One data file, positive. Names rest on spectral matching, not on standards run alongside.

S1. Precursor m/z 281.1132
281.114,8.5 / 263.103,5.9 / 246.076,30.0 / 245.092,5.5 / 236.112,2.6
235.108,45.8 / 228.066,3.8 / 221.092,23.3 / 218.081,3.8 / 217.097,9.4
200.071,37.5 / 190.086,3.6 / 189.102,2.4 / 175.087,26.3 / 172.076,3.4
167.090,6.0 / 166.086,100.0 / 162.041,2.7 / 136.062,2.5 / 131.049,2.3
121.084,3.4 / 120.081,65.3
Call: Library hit: Asp-Phe; C13H16N2O5; [M+H]+; NC(CC(=O)O)C(O)=NC(Cc1ccccc1)C(=O)O. Class: Carboxylic acids and derivatives. It comes off at 1.1 min.
Peaks: m/z 120.081 C8H10N+ phenylalanine immonium; m/z 131.049 C9H7O+ (C4H10N2O4 lost); m/z 166.086 C9H12NO2+ (C4H5NO3 lost); m/z 172.076 C11H10NO+ (C2H7NO4 lost); m/z 175.087 C10H11N2O+ (C3H6O4 lost); m/z 189.102 C11H13N2O+ (C2H4O4 lost); m/z 190.086 C11H12NO2+ (C2H5NO3 lost); m/z 200.071 C12H10NO2+ (CH7NO3 lost); m/z 217.097 C12H13N2O2+ (CH2O2 + H2O lost); m/z 218.081 C12H12NO3+ (CH5NO2 lost); m/z 221.092 C11H13N2O3+ from *C(N)C(O)=NC(Cc1ccccc1)C(=O)O; m/z 228.066 C13H10NO3+ (2 H2O + NH3 lost); m/z 235.108 C12H15N2O3+ (CH2O2 lost); m/z 245.092 C13H13N2O3+ (2 H2O lost); m/z 246.076 C13H12NO4+ (H2O + NH3 lost); m/z 263.103 C13H15N2O4+ (H2O lost); m/z 281.114 C13H17N2O5+ precursor

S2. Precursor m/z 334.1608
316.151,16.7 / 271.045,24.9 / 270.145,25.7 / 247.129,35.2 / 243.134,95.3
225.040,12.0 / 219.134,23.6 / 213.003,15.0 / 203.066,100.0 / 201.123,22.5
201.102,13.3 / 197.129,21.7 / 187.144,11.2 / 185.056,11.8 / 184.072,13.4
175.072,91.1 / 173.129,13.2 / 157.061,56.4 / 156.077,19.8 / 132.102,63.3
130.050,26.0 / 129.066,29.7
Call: Ion C13H24N3O7+, likely [M+H]+ of C13H23N3O7; structure open. It comes off at 0.8 min.
Peaks: m/z 129.066 C5H9N2O2+; m/z 130.050 C5H8NO3+; m/z 132.102 C6H14NO2+; m/z 156.077 C6H10N3O2+ (C7H14O5 lost); m/z 157.061 C6H9N2O3+ (C7H15NO4 lost); m/z 173.129 C8H17N2O2+ (C5H7NO5 lost); m/z 175.072 C6H11N2O4+ (C7H13NO3 lost); m/z 184.072 C7H10N3O3+ (C6H14O4 lost); m/z 185.056 C7H9N2O4+ (C6H15NO3 lost); m/z 187.144 C9H19N2O2+ (C4H5NO5 lost); m/z 197.129 C10H17N2O2+ (C3H7NO5 lost); m/z 201.102 C12H13N2O+ (CH11NO6 lost); m/z 201.123 C9H17N2O3+ (C4H7NO4 lost); m/z 203.066 C7H11N2O5+ (C6H13NO2 lost); m/z 219.134 C9H19N2O4+ (C4H5NO3 lost); m/z 243.134 C11H19N2O4+ (C2H5NO3 lost); m/z 247.129 C10H19N2O5+ (C3H5NO2 lost); m/z 270.145 C12H20N3O4+ (CH2O2 + H2O lost); m/z 316.151 C13H22N3O6+ (H2O lost)

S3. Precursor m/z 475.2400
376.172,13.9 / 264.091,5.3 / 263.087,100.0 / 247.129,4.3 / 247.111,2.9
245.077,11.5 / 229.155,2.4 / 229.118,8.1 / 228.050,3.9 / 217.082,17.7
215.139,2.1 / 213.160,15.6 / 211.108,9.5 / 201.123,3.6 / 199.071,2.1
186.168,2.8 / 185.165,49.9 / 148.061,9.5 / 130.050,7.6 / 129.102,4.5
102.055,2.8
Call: Ion C20H35N4O9+, likely [M+H]+ of C20H34N4O9; structure open. Class: Polypeptides. It comes off at 0.8 min.
Peaks: m/z 129.102 C6H13N2O+; m/z 130.050 C5H8NO3+; m/z 148.061 C5H10NO4+; m/z 185.165 C10H21N2O+; m/z 211.108 C10H15N2O3+; m/z 213.160 C11H21N2O2+; m/z 217.082 C8H13N2O5+; m/z 229.118 C10H17N2O4+; m/z 245.077 C9H13N2O6+; m/z 247.129 C10H19N2O5+; m/z 263.087 C9H15N2O7+; m/z 376.172 C15H26N3O8+ (C5H9NO lost)

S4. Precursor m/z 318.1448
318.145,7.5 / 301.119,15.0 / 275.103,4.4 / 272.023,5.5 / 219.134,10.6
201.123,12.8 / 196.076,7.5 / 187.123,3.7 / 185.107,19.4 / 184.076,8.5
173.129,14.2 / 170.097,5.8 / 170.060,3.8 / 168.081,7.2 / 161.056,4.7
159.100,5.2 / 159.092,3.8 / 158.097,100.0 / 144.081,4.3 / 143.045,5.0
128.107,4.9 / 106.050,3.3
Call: Ion C16H20N3O4+, likely [M+H]+ of C16H19N3O4; structure open. Class: Harmala alkaloids. It comes off at 1.3 min.
Peaks: m/z 128.107 C7H14NO+ (C9H6N2O3 lost); m/z 143.045 C5H7N2O3+ (C11H13NO lost); m/z 144.081 C10H10N+ (C6H10N2O4 lost); m/z 158.097 C11H12N+ (C5H8N2O4 lost); m/z 161.056 C5H9N2O4+ (C11H11N lost); m/z 168.081 C12H10N+ (C4H10N2O4 lost); m/z 170.097 C12H12N+ (C4H8N2O4 lost); m/z 184.076 C12H10NO+ (C4H10N2O3 lost); m/z 185.107 C12H13N2+ (C4H7NO4 lost); m/z 196.076 C13H10NO+ (C3H10N2O3 lost); m/z 275.103 C14H15N2O4+ (C2H5N lost); m/z 301.119 C16H17N2O4+ (NH3 lost); m/z 318.145 C16H20N3O4+ precursor
Structure candidates for C16H19N3O4 [M+H]+, most likely first: CC1NC(C(=O)NC(CO)C(=O)O)Cc2c1[nH]c1ccccc21 (in silico), p=0.14; something else, p=0.86

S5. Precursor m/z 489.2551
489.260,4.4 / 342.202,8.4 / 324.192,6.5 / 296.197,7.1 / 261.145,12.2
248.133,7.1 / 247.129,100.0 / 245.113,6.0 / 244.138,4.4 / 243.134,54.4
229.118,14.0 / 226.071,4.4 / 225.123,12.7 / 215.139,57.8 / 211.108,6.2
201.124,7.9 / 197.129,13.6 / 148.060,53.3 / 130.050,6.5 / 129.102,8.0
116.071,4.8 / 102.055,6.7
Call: Ion C21H37N4O9+, likely [M+H]+ of C21H36N4O9; structure open. Class: Polypeptides. It comes off at 1.4 min.
Peaks: m/z 102.055 C4H8NO2+; m/z 116.071 C5H10NO2+; m/z 129.102 C6H13N2O+; m/z 130.050 C5H8NO3+; m/z 148.060 C5H10NO4+; m/z 197.129 C10H17N2O2+; m/z 201.124 C9H17N2O3+; m/z 211.108 C10H15N2O3+; m/z 215.139 C10H19N2O3+; m/z 225.123 C11H17N2O3+; m/z 226.071 C10H12NO5+; m/z 229.118 C10H17N2O4+; m/z 243.134 C11H19N2O4+; m/z 245.113 C10H17N2O5+; m/z 247.129 C10H19N2O5+; m/z 261.145 C11H21N2O5+; m/z 296.197 C15H26N3O3+ (C6H11NO6 lost); m/z 324.192 C16H26N3O4+ (C5H11NO5 lost); m/z 342.202 C16H28N3O5+ (C5H9NO4 lost); m/z 489.260 C21H37N4O9+ precursor

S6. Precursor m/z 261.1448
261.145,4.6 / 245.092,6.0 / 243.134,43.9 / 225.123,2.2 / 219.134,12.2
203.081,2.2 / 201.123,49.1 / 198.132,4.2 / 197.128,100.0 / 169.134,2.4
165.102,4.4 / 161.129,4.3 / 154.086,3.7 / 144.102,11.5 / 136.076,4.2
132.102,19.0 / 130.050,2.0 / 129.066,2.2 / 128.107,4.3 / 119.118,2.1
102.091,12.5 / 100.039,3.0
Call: Ion formula C11H21N2O5+; adduct and structure open. Class: Fatty Acyls. It comes off at 1.4 min.
Peaks: m/z 102.091 C5H12NO+ (C6H9NO4 lost); m/z 128.107 C7H14NO+ (C4H7NO4 lost); m/z 132.102 C6H14NO2+ (C5H7NO3 lost); m/z 136.076 C8H10NO+ (C3H11NO4 lost); m/z 144.102 C7H14NO2+ (C4H7NO3 lost); m/z 161.129 C7H17N2O2+ (C4H4O3 lost); m/z 165.102 C9H13N2O+ (C2H8O4 lost); m/z 197.128 C10H17N2O2+ (CH2O2 + H2O lost); m/z 201.123 C9H17N2O3+ (C2H4O2 lost); m/z 219.134 C9H19N2O4+ (C2H2O lost); m/z 243.134 C11H19N2O4+ (H2O lost); m/z 261.145 C11H21N2O5+ precursor

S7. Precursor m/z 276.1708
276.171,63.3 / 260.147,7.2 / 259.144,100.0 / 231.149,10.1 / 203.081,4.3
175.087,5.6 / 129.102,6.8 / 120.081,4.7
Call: Ion C15H22N3O2+, likely [M+H]+ of C15H21N3O2; structure open. Class: Carboxylic acids and derivatives. It comes off at 0.6 min.
Peaks: m/z 120.081 C8H10N+ (C7H12N2O2 lost); m/z 129.102 C6H13N2O+ (C9H9NO lost); m/z 175.087 C10H11N2O+ (C5H11NO lost); m/z 203.081 C11H11N2O2+ (C4H11N lost); m/z 231.149 C14H19N2O+ (CH3NO lost); m/z 259.144 C15H19N2O2+ (NH3 lost); m/z 276.171 C15H22N3O2+ precursor
Structure candidates for C15H21N3O2 [M+H]+, most likely first: 3-(4-aminobutyl)-6-benzylpiperazine-2,5-dione, NCCCCC1NC(=O)C(Cc2ccccc2)NC1=O, p=0.39; something else, p=0.61

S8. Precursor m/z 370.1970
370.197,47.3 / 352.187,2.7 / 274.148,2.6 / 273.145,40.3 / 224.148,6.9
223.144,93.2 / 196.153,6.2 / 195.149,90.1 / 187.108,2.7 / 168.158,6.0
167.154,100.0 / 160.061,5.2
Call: Ion C17H28N3O6+, likely [M+H]+ of C17H27N3O6; structure open. It comes off at 1.4 min.
Peaks: m/z 160.061 C6H10NO4+; m/z 167.154 C10H19N2+; m/z 195.149 C11H19N2O+ (C6H9NO5 lost); m/z 223.144 C12H19N2O2+ (C5H9NO4 lost); m/z 273.145 C12H21N2O5+ (C5H7NO lost); m/z 370.197 C17H28N3O6+ precursor

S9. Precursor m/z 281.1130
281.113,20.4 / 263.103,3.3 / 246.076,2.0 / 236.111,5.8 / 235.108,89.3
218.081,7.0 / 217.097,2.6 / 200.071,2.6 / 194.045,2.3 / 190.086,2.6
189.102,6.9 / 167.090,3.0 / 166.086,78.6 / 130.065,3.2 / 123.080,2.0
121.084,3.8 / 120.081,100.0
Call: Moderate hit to Asp-Phe, NC(CC(=O)O)C(O)=NC(Cc1ccccc1)C(=O)O; C13H16N2O5 as [M+H]+. The formula is firmer than the structure. Compound class: Organic acids and derivatives > Carboxylic acids and derivatives. It comes off at 1.4 min.
Peaks: m/z 120.081 C8H10N+ (C5H7NO5 lost); m/z 130.065 C9H8N+ (C4H9NO5 lost); m/z 166.086 C9H12NO2+ (C4H5NO3 lost); m/z 200.071 C12H10NO2+ (CH7NO3 lost); m/z 217.097 C12H13N2O2+ (CH2O2 + H2O lost); m/z 235.108 C12H15N2O3+ (CH2O2 lost); m/z 246.076 C13H12NO4+ (H2O + NH3 lost); m/z 281.113 C13H17N2O5+ precursor

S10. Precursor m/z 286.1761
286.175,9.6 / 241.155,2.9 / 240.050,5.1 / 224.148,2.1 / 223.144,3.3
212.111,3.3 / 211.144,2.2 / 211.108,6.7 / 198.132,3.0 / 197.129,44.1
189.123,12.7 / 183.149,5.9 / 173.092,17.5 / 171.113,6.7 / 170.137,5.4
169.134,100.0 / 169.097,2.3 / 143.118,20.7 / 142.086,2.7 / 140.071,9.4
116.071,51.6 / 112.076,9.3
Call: Ion C13H24N3O4+, likely [M+H]+ of C13H23N3O4; structure open. It comes off at 0.6 min.
Peaks: m/z 112.076 C6H10NO+ (C7H14N2O3 lost); m/z 116.071 C5H10NO2+ (C8H14N2O2 lost); m/z 140.071 C7H10NO2+ (C6H14N2O2 lost); m/z 143.118 C7H15N2O+ (C6H9NO3 lost); m/z 169.134 C9H17N2O+ (C4H7NO3 lost); m/z 171.113 C8H15N2O2+ (C5H9NO2 lost); m/z 173.092 C7H13N2O3+ (C6H11NO lost); m/z 183.149 C10H19N2O+ (C3H5NO3 lost); m/z 189.123 C8H17N2O3+ (C5H7NO lost); m/z 197.129 C10H17N2O2+ (C3H7NO2 lost); m/z 211.108 C10H15N2O3+ (C3H9NO lost); m/z 286.175 C13H24N3O4+ precursor

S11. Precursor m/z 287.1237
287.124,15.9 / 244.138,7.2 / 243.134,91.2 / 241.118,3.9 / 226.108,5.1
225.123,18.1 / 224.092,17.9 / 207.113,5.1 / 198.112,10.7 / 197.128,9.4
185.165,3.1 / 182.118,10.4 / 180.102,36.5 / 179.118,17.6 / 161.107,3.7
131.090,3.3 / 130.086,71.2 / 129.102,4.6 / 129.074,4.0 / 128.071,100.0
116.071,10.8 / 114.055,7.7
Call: Ion formula C12H19N2O6+; adduct and structure open. Class: Carboxylic acids and derivatives. It comes off at 0.7 min.
Peaks: m/z 114.055 C5H8NO2+ (C7H11NO4 lost); m/z 116.071 C5H10NO2+ (C7H9NO4 lost); m/z 128.071 C6H10NO2+ (C6H9NO4 lost); m/z 129.102 C6H13N2O+ (C6H6O5 lost); m/z 130.086 C6H12NO2+ (C6H7NO4 lost); m/z 179.118 C10H15N2O+ (C2H4O5 lost); m/z 180.102 C10H14NO2+ (C2H5NO4 lost); m/z 182.118 C10H16NO2+ (C2H3NO4 lost); m/z 197.128 C10H17N2O2+ (C2H2O4 lost); m/z 198.112 C10H16NO3+ (C2H3NO3 lost); m/z 207.113 C11H15N2O2+ (CH4O4 lost); m/z 224.092 C11H14NO4+ (CH5NO2 lost); m/z 225.123 C11H17N2O3+ (CH2O3 lost); m/z 226.108 C11H16NO4+ (CH3NO2 lost); m/z 243.134 C11H19N2O4+ (CO2 lost); m/z 287.124 C12H19N2O6+ precursor

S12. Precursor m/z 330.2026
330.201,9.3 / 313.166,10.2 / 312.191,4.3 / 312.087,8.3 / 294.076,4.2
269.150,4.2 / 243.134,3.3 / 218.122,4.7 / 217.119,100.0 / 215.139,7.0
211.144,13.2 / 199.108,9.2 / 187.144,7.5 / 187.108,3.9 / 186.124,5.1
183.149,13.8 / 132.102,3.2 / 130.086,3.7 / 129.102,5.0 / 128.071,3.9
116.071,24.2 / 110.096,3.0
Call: Ion C15H28N3O5+, likely [M+H]+ of C15H27N3O5; structure open. It comes off at 0.9 min.
Peaks: m/z 116.071 C5H10NO2+; m/z 129.102 C6H13N2O+; m/z 183.149 C10H19N2O+ (C5H9NO4 lost); m/z 186.124 C8H16N3O2+ (C7H12O3 lost); m/z 187.144 C9H19N2O2+ (C6H9NO3 lost); m/z 199.108 C9H15N2O3+ (C6H13NO2 lost); m/z 211.144 C11H19N2O2+ (C4H9NO3 lost); m/z 215.139 C10H19N2O3+ (C5H9NO2 lost); m/z 217.119 C9H17N2O4+ (C6H11NO lost); m/z 269.150 C13H21N2O4+ (C2H7NO lost); m/z 312.191 C15H26N3O4+ (H2O lost); m/z 330.201 C15H28N3O5+ precursor
Structure candidates for C15H27N3O5 [M+H]+, most likely first: Ile-Pro-Thr, CCC(C)C(N)C(=O)N1CCCC1C(=O)NC(C(=O)O)C(C)O, p=0.24; Leu-Pro-Thr, CC(C)CC(N)C(=O)N1CCCC1C(=O)NC(C(=O)O)C(C)O, p=0.08; something else, p=0.68

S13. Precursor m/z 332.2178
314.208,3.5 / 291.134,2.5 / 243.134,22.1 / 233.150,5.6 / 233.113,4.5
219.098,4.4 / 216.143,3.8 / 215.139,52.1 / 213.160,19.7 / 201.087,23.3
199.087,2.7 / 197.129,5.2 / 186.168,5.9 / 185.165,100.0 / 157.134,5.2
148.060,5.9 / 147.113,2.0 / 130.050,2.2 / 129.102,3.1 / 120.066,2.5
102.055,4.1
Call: Ion C15H30N3O5+, likely [M+H]+ of C15H29N3O5; structure open. It comes off at 0.7 min.
Peaks: m/z 102.055 C4H8NO2+; m/z 148.060 C5H10NO4+ (C10H20N2O lost); m/z 157.134 C8H17N2O+ (C7H13NO4 lost); m/z 185.165 C10H21N2O+ (C5H9NO4 lost); m/z 197.129 C10H17N2O2+ (C5H13NO3 lost); m/z 201.087 C8H13N2O4+ (C7H17NO lost); m/z 213.160 C11H21N2O2+ (C4H9NO3 lost); m/z 215.139 C10H19N2O3+ (C5H11NO2 lost); m/z 219.098 C8H15N2O5+ (C7H15N lost); m/z 233.113 C9H17N2O5+ (C6H13N lost); m/z 233.150 C10H21N2O4+ (C5H9NO lost); m/z 243.134 C11H19N2O4+ (C4H11NO lost)

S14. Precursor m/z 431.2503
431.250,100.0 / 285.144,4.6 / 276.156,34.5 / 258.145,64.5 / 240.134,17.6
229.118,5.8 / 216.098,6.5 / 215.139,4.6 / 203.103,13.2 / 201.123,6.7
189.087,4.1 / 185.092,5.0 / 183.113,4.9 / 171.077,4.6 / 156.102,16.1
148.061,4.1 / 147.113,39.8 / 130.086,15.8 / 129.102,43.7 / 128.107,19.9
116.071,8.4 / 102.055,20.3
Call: Ion C19H35N4O7+, likely [M+H]+ of C19H34N4O7; structure open. It comes off at 1.0 min.
Peaks: m/z 102.055 C4H8NO2+; m/z 116.071 C5H10NO2+; m/z 128.107 C7H14NO+; m/z 129.102 C6H13N2O+; m/z 130.086 C6H12NO2+; m/z 147.113 C6H15N2O2+; m/z 148.061 C5H10NO4+; m/z 156.102 C8H14NO2+; m/z 171.077 C7H11N2O3+; m/z 183.113 C9H15N2O2+; m/z 185.092 C8H13N2O3+; m/z 189.087 C7H13N2O4+; m/z 201.123 C9H17N2O3+; m/z 203.103 C8H15N2O4+; m/z 215.139 C10H19N2O3+; m/z 216.098 C8H14N3O4+; m/z 229.118 C10H17N2O4+; m/z 240.134 C11H18N3O3+ (C8H17NO4 lost); m/z 258.145 C11H20N3O4+ (C8H15NO3 lost); m/z 276.156 C11H22N3O5+ (C8H13NO2 lost); m/z 285.144 C13H21N2O5+ (C6H14N2O2 lost); m/z 431.250 C19H35N4O7+ precursor
Structure candidates for C19H34N4O7 [M+H]+, most likely first: CC(=O)NC(CC(C)C)C(=O)NC(CCC(=O)O)C(=O)NC(CCCCN)C(=O)O (in silico), p=0.08; CCC(C)C(NC(C)=O)C(=O)NC(CCC(=O)O)C(=O)NC(CCCCN)C(=O)O (in silico), p=0.07; something else, p=0.85

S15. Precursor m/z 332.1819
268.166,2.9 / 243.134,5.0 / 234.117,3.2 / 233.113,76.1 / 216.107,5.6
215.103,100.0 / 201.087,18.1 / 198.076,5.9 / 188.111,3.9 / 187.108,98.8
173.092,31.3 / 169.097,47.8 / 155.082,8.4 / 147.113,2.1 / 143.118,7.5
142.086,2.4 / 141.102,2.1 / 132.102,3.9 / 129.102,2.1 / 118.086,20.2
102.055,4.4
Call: Ion C14H26N3O6+, likely [M+H]+ of C14H25N3O6; structure open. It comes off at 1.2 min.
Peaks: m/z 102.055 C4H8NO2+; m/z 118.086 C5H12NO2+; m/z 143.118 C7H15N2O+ (C7H11NO5 lost); m/z 155.082 C7H11N2O2+ (C7H15NO4 lost); m/z 169.097 C8H13N2O2+ (C6H13NO4 lost); m/z 173.092 C7H13N2O3+ (C7H13NO3 lost); m/z 187.108 C8H15N2O3+ (C6H11NO3 lost); m/z 198.076 C9H12NO4+ (C5H14N2O2 lost); m/z 201.087 C8H13N2O4+ (C6H13NO2 lost); m/z 215.103 C9H15N2O4+ (C5H11NO2 lost); m/z 233.113 C9H17N2O5+ (C5H9NO lost); m/z 243.134 C11H19N2O4+ (C3H7NO2 lost)

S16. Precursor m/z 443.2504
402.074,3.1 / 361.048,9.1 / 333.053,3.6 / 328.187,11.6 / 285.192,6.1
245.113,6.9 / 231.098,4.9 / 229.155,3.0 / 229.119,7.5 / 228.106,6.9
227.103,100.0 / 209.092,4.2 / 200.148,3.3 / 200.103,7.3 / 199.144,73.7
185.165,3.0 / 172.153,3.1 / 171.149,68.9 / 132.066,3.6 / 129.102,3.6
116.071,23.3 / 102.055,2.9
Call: Ion C20H35N4O7+, likely [M+H]+ of C20H34N4O7; structure open. It comes off at 1.5 min.
Peaks: m/z 116.071 C5H10NO2+; m/z 171.149 C9H19N2O+; m/z 199.144 C10H19N2O2+; m/z 200.103 C8H14N3O3+; m/z 209.092 C10H13N2O3+; m/z 227.103 C10H15N2O4+; m/z 229.119 C10H17N2O4+; m/z 231.098 C9H15N2O5+; m/z 245.113 C10H17N2O5+ (C10H18N2O2 lost); m/z 285.192 C13H25N4O3+ (C7H10O4 lost); m/z 328.187 C15H26N3O5+ (C5H9NO2 lost)
Structure candidates for C20H34N4O7 [M+H]+, most likely first: CC(C)C(N)C(=O)NC(C(=O)NC(CCC(=O)O)C(=O)N1CCCC1C(=O)O)C(C)C (in silico), p=0.15; CCC(C)C(NC(=O)C(C)(C)N)C(=O)NC(CCC(=O)O)C(=O)N1CCCC1C(=O)O (in silico), p=0.04; something else, p=0.81

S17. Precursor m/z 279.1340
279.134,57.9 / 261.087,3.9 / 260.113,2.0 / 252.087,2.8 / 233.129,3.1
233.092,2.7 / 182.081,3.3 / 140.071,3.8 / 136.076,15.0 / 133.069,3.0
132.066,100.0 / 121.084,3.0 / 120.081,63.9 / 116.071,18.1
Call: Ion formula C14H19N2O4+; adduct and structure open. Class: Carboxylic acids and derivatives. It comes off at 0.7 min.
Peaks: m/z 116.071 C5H10NO2+ (C9H9NO2 lost); m/z 120.081 C8H10N+ (C6H9NO4 lost); m/z 132.066 C5H10NO3+ (C9H9NO lost); m/z 136.076 C8H10NO+ (C6H9NO3 lost); m/z 279.134 C14H19N2O4+ precursor

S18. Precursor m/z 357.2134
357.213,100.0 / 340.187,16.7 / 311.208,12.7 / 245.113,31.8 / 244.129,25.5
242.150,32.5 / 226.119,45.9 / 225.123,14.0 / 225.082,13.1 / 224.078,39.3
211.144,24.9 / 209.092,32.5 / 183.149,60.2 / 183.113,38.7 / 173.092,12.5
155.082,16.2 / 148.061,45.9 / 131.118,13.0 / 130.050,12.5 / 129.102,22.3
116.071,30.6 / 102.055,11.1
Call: Ion C16H29N4O5+, likely [M+H]+ of C16H28N4O5; structure open. It comes off at 0.8 min.
Peaks: m/z 102.055 C4H8NO2+; m/z 116.071 C5H10NO2+; m/z 129.102 C6H13N2O+; m/z 130.050 C5H8NO3+; m/z 131.118 C6H15N2O+; m/z 148.061 C5H10NO4+; m/z 155.082 C7H11N2O2+; m/z 173.092 C7H13N2O3+ (C9H16N2O2 lost); m/z 183.113 C9H15N2O2+ (C7H14N2O3 lost); m/z 183.149 C10H19N2O+ (C6H10N2O4 lost); m/z 209.092 C10H13N2O3+ (C6H16N2O2 lost); m/z 211.144 C11H19N2O2+ (C5H10N2O3 lost); m/z 225.123 C11H17N2O3+ (C5H12N2O2 lost); m/z 226.119 C10H16N3O3+ (C6H13NO2 lost); m/z 242.150 C11H20N3O3+ (C5H9NO2 lost); m/z 244.129 C10H18N3O4+ (C6H11NO lost); m/z 245.113 C10H17N2O5+ (C6H12N2 lost); m/z 311.208 C15H27N4O3+ (CH2O2 lost); m/z 340.187 C16H26N3O5+ (NH3 lost); m/z 357.213 C16H29N4O5+ precursor

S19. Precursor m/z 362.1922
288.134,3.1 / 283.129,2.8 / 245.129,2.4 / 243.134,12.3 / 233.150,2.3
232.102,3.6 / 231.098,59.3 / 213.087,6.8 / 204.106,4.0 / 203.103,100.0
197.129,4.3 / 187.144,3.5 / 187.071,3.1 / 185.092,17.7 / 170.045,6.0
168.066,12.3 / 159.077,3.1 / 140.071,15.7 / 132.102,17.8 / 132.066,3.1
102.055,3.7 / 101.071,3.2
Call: Ion C15H28N3O7+, likely [M+H]+ of C15H27N3O7; structure open. It comes off at 1.1 min.
Peaks: m/z 132.102 C6H14NO2+; m/z 140.071 C7H10NO2+; m/z 168.066 C8H10NO3+ (C7H18N2O4 lost); m/z 170.045 C7H8NO4+ (C8H20N2O3 lost); m/z 185.092 C8H13N2O3+ (C7H15NO4 lost); m/z 197.129 C10H17N2O2+ (C5H11NO5 lost); m/z 203.103 C8H15N2O4+ (C7H13NO3 lost); m/z 213.087 C9H13N2O4+ (C6H15NO3 lost); m/z 231.098 C9H15N2O5+ (C6H13NO2 lost); m/z 243.134 C11H19N2O4+ (C4H9NO3 lost)

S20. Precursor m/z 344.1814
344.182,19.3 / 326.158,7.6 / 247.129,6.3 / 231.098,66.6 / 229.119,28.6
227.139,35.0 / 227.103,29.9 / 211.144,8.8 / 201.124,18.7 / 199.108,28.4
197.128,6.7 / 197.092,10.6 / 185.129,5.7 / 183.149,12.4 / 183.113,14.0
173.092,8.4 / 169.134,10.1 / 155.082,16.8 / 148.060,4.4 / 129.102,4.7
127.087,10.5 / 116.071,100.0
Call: Ion C15H26N3O6+, likely [M+H]+ of C15H25N3O6; structure open. It comes off at 0.9 min.
Peaks: m/z 116.071 C5H10NO2+; m/z 127.087 C6H11N2O+; m/z 129.102 C6H13N2O+; m/z 148.060 C5H10NO4+ (C10H16N2O2 lost); m/z 155.082 C7H11N2O2+ (C8H15NO4 lost); m/z 169.134 C9H17N2O+ (C6H9NO5 lost); m/z 173.092 C7H13N2O3+ (C8H13NO3 lost); m/z 183.113 C9H15N2O2+ (C6H11NO4 lost); m/z 183.149 C10H19N2O+ (C5H7NO5 lost); m/z 185.129 C9H17N2O2+ (C6H9NO4 lost); m/z 197.092 C9H13N2O3+ (C6H13NO3 lost); m/z 197.128 C10H17N2O2+ (C5H9NO4 lost); m/z 199.108 C9H15N2O3+ (C6H11NO3 lost); m/z 201.124 C9H17N2O3+ (C6H9NO3 lost); m/z 211.144 C11H19N2O2+ (C4H7NO4 lost); m/z 227.103 C10H15N2O4+ (C5H11NO2 lost); m/z 227.139 C11H19N2O3+ (C4H7NO3 lost); m/z 229.119 C10H17N2O4+ (C5H9NO2 lost); m/z 231.098 C9H15N2O5+ (C6H11NO lost); m/z 247.129 C10H19N2O5+ (C5H7NO lost); m/z 344.182 C15H26N3O6+ precursor

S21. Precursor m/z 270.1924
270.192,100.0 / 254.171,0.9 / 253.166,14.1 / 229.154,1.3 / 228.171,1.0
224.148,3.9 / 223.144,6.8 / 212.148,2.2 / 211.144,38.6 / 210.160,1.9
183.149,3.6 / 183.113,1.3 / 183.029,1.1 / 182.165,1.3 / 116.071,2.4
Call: Ion C12H24N5O2+, likely [M+H]+ of C12H23N5O2; structure open. Class: Carboxylic acids and derivatives. It comes off at 0.9 min.
Peaks: m/z 116.071 C5H10NO2+ (C7H14N4 lost); m/z 183.149 C10H19N2O+ (C2H5N3O lost); m/z 210.160 C11H20N3O+ (CH4N2O lost); m/z 211.144 C11H19N2O2+ (CH5N3 lost); m/z 253.166 C12H21N4O2+ (NH3 lost); m/z 270.192 C12H24N5O2+ precursor
Structure candidates for C12H23N5O2 [M+H]+, most likely first: cyclo(L-Leu-Arg), CC(C)CC1NC(=O)C(CCCNC(=N)N)NC1=O, p=0.42; CCC(C)C1NC(=O)C(CCCNC(=N)N)NC1=O (in silico), p=0.04; something else, p=0.54

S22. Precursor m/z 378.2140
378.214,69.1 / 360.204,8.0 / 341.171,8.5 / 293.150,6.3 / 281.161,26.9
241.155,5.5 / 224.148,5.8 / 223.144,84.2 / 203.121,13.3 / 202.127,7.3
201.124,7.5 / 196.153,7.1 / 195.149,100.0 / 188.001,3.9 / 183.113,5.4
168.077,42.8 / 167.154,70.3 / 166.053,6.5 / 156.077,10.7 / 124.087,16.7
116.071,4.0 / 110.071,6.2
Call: Ion formula C18H28N5O4+; adduct and structure open. It comes off at 0.6 min.
Peaks: m/z 110.071 C5H8N3+; m/z 124.087 C6H10N3+; m/z 156.077 C6H10N3O2+; m/z 167.154 C10H19N2+; m/z 168.077 C7H10N3O2+; m/z 183.113 C9H15N2O2+ (C9H13N3O2 lost); m/z 195.149 C11H19N2O+ (C7H9N3O3 lost); m/z 201.124 C9H17N2O3+ (C9H11N3O lost); m/z 223.144 C12H19N2O2+ (C6H9N3O2 lost); m/z 241.155 C12H21N2O3+ (C6H7N3O lost); m/z 281.161 C13H21N4O3+ (C5H7NO lost); m/z 293.150 C15H21N2O4+ (C3H7N3 lost); m/z 360.204 C18H26N5O3+ (H2O lost); m/z 378.214 C18H28N5O4+ precursor

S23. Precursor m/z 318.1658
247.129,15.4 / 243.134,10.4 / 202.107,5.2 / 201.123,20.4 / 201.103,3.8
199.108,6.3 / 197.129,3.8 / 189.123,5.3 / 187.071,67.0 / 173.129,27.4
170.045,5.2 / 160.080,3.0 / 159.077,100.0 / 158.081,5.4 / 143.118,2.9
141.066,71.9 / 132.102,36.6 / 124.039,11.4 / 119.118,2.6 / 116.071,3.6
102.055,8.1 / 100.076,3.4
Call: Ion C13H24N3O6+, likely [M+H]+ of C13H23N3O6; structure open. It comes off at 0.9 min.
Peaks: m/z 102.055 C4H8NO2+; m/z 124.039 C6H6NO2+ (C7H18N2O4 lost); m/z 132.102 C6H14NO2+ (C7H10N2O4 lost); m/z 141.066 C6H9N2O2+ (C7H15NO4 lost); m/z 158.081 C7H12NO3+ (C6H12N2O3 lost); m/z 159.077 C6H11N2O3+ (C7H13NO3 lost); m/z 170.045 C7H8NO4+ (C6H16N2O2 lost); m/z 173.129 C8H17N2O2+ (C5H7NO4 lost); m/z 187.071 C7H11N2O4+ (C6H13NO2 lost); m/z 189.123 C8H17N2O3+ (C5H7NO3 lost); m/z 199.108 C9H15N2O3+ (C4H9NO3 lost); m/z 201.123 C9H17N2O3+ (C4H7NO3 lost); m/z 202.107 C9H16NO4+ (C4H8N2O2 lost); m/z 243.134 C11H19N2O4+ (C2H5NO2 lost); m/z 247.129 C10H19N2O5+ (C3H5NO lost)

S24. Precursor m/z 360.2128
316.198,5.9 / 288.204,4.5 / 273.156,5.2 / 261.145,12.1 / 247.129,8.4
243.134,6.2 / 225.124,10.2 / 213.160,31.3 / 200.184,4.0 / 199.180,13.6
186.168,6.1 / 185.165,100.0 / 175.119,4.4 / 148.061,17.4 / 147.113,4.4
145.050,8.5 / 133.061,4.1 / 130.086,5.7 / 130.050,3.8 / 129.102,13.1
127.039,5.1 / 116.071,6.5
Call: Ion C16H30N3O6+, likely [M+H]+ of C16H29N3O6; structure open. It comes off at 0.8 min.
Peaks: m/z 116.071 C5H10NO2+; m/z 127.039 C6H7O3+; m/z 129.102 C6H13N2O+; m/z 130.086 C6H12NO2+; m/z 133.061 C4H9N2O3+; m/z 145.050 C6H9O4+; m/z 147.113 C6H15N2O2+; m/z 148.061 C5H10NO4+; m/z 185.165 C10H21N2O+ (C6H9NO5 lost); m/z 199.180 C11H23N2O+ (C5H7NO5 lost); m/z 213.160 C11H21N2O2+ (C5H9NO4 lost); m/z 225.124 C11H17N2O3+ (C5H13NO3 lost); m/z 243.134 C11H19N2O4+ (C5H11NO2 lost); m/z 247.129 C10H19N2O5+ (C6H11NO lost); m/z 261.145 C11H21N2O5+ (C5H9NO lost)

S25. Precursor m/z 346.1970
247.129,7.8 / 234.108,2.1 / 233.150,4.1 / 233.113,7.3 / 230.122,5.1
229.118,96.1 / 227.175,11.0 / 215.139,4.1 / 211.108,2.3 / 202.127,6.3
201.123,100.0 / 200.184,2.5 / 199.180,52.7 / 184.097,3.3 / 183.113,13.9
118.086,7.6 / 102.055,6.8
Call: Ion C15H28N3O6+, likely [M+H]+ of C15H27N3O6; structure open. It comes off at 1.4 min.
Peaks: m/z 102.055 C4H8NO2+; m/z 118.086 C5H12NO2+; m/z 183.113 C9H15N2O2+ (C6H13NO4 lost); m/z 199.180 C11H23N2O+ (C4H5NO5 lost); m/z 201.123 C9H17N2O3+ (C6H11NO3 lost); m/z 215.139 C10H19N2O3+ (C5H9NO3 lost); m/z 227.175 C12H23N2O2+ (C3H5NO4 lost); m/z 229.118 C10H17N2O4+ (C5H11NO2 lost); m/z 233.113 C9H17N2O5+ (C6H11NO lost); m/z 233.150 C10H21N2O4+ (C5H7NO2 lost); m/z 247.129 C10H19N2O5+ (C5H9NO lost)
Structure candidates for C15H27N3O6 [M+H]+, most likely first: Glu-Val-Val, CC(C)C(NC(=O)C(NC(=O)C(N)CCC(=O)O)C(C)C)C(=O)O, p=0.10; Val-Glu-Val, CC(C)C(N)C(=O)NC(CCC(=O)O)C(=O)NC(C(=O)O)C(C)C, p=0.05; something else, p=0.85

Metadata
Organism or sample type: Streptomyces sp. YR375
Acquired on: Q Exactive
Sample metadata: extract: methanol-water (1:1); material: culture supernatant; method: C18 reverse phase, positive mode, Q Exactive; medium: R2A; strain: Streptomyces sp. YR375
Study: Populus trees 153 microbial isolates
Accession: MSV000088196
